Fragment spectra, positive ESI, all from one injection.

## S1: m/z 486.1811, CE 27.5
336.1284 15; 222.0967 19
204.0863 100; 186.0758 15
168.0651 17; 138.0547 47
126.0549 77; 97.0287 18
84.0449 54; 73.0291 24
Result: C18H32NO14+; most likely C18H31NO14 as [M+H]+. No structure assigned. Likely class: Organooxygen compounds.
Fragment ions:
- 73.0291 = C3H5O2+
- 84.0449 = C4H6NO+
- 97.0287 = C5H5O2+
- 126.0549 = C6H8NO2+
- 138.0547 = C7H8NO2+
- 168.0651 = C8H10NO3+
- 186.0758 = C8H12NO4+
- 204.0863 = C8H14NO5+
- 222.0967 = C8H16NO6+
- 336.1284 = C13H22NO9+

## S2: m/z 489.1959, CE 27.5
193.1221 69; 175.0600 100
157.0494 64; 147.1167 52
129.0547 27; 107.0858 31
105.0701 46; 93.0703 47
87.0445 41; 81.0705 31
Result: Ion formula probably C22H33O12+.
Fragment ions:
- 81.0705 = C6H9+
- 87.0445 = C4H7O2+
- 93.0703 = C7H9+
- 105.0701 = C8H9+
- 107.0858 = C8H11+
- 129.0547 = C6H9O3+
- 147.1167 = C11H15+
- 157.0494 = C7H9O4+
- 175.0600 = C7H11O5+
- 193.1221 = C12H17O2+

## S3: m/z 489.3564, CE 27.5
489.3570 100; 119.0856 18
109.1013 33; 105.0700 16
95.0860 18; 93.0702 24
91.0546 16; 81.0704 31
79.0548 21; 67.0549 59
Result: Composition C30H49O5+; not identified further.
Fragment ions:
- 67.0549 = C5H7+
- 79.0548 = C6H7+
- 81.0704 = C6H9+
- 91.0546 = C7H7+
- 93.0702 = C7H9+
- 95.0860 = C7H11+
- 105.0700 = C8H9+
- 109.1013 = C8H13+
- 119.0856 = C9H11+
- 489.3570 = C30H49O5+ precursor

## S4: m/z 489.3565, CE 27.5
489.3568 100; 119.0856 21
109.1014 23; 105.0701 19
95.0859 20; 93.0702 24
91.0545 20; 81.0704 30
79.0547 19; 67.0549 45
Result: Composition C30H49O5+; not identified further.
Fragment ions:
- 67.0549 = C5H7+
- 79.0547 = C6H7+
- 81.0704 = C6H9+
- 91.0545 = C7H7+
- 93.0702 = C7H9+
- 95.0859 = C7H11+
- 105.0701 = C8H9+
- 109.1014 = C8H13+
- 119.0856 = C9H11+
- 489.3568 = C30H49O5+ precursor

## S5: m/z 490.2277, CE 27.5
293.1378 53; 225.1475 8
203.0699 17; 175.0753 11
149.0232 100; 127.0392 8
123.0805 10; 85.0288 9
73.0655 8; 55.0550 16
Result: C22H36NO11+; most likely C22H32O11 as [M+NH4]+. No structure assigned.
Fragment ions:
- 55.0550 = C4H7+
- 73.0655 = C4H9O+
- 85.0288 = C4H5O2+
- 123.0805 = C8H11O+
- 127.0392 = C6H7O3+
- 149.0232 = C8H5O3+
- 175.0753 = C11H11O2+
- 203.0699 = C12H11O3+
- 293.1378 = C16H21O5+

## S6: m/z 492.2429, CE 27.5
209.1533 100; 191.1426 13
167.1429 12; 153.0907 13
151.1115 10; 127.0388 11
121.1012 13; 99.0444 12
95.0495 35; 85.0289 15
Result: C22H38NO11+; most likely C22H34O11 as [M+NH4]+. No structure assigned.
Fragment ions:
- 85.0289 = C4H5O2+
- 95.0495 = C6H7O+
- 99.0444 = C5H7O2+
- 121.1012 = C9H13+
- 127.0388 = C6H7O3+
- 151.1115 = C10H15O+
- 153.0907 = C9H13O2+
- 167.1429 = C11H19O+
- 191.1426 = C13H19O+
- 209.1533 = C13H21O2+

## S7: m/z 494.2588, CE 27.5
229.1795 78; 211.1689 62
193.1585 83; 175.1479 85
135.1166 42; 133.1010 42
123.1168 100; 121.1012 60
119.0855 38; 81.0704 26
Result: Composition C22H40NO11+; not identified further.
Fragment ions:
- 81.0704 = C6H9+
- 119.0855 = C9H11+
- 121.1012 = C9H13+
- 123.1168 = C9H15+
- 133.1010 = C10H13+
- 135.1166 = C10H15+
- 175.1479 = C13H19+
- 193.1585 = C13H21O+
- 211.1689 = C13H23O2+
- 229.1795 = C13H25O3+

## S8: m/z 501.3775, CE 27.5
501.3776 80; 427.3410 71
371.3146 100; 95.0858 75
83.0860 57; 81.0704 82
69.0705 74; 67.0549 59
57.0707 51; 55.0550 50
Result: Best formula C28H52O7 as [M+H]+; not identified further.
Fragment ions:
- 55.0550 = C4H7+
- 57.0707 = C4H9+
- 67.0549 = C5H7+
- 69.0705 = C5H9+
- 81.0704 = C6H9+
- 83.0860 = C6H11+
- 95.0858 = C7H11+
- 371.3146 = C22H43O4+
- 427.3410 = C25H47O5+ (C3H6O2 lost)
- 501.3776 = C28H53O7+ precursor

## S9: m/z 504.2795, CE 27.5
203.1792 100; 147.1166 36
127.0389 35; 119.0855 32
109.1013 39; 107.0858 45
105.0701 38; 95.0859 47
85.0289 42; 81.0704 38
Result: C24H42NO10+; most likely C24H38O10 as [M+NH4]+. No structure assigned.
Fragment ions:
- 81.0704 = C6H9+
- 85.0289 = C4H5O2+
- 95.0859 = C7H11+
- 105.0701 = C8H9+
- 107.0858 = C8H11+
- 109.1013 = C8H13+
- 119.0855 = C9H11+
- 127.0389 = C6H7O3+
- 147.1166 = C11H15+
- 203.1792 = C15H23+

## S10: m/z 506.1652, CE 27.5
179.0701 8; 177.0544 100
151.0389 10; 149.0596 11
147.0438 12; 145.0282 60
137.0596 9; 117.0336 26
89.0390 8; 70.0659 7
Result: Composition C24H28NO11+; not identified further.
Fragment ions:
- 70.0659 = C4H8N+
- 89.0390 = C7H5+
- 117.0336 = C8H5O+
- 137.0596 = C8H9O2+
- 145.0282 = C9H5O2+
- 147.0438 = C9H7O2+
- 149.0596 = C9H9O2+
- 151.0389 = C8H7O3+
- 177.0544 = C10H9O3+
- 179.0701 = C10H11O3+

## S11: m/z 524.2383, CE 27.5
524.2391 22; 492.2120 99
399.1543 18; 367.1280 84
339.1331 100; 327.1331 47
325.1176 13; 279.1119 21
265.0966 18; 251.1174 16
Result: No confident match or formula.

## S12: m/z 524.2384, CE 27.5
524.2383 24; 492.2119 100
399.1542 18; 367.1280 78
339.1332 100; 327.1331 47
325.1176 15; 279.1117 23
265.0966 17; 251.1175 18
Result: Not annotated.

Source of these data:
Species named by the depositors: Pithecellobium dulce
Acquired on: Q Exactive
Project: Reference metabolome of Pithecellobium dulce, several tissues, redundant spectra removed
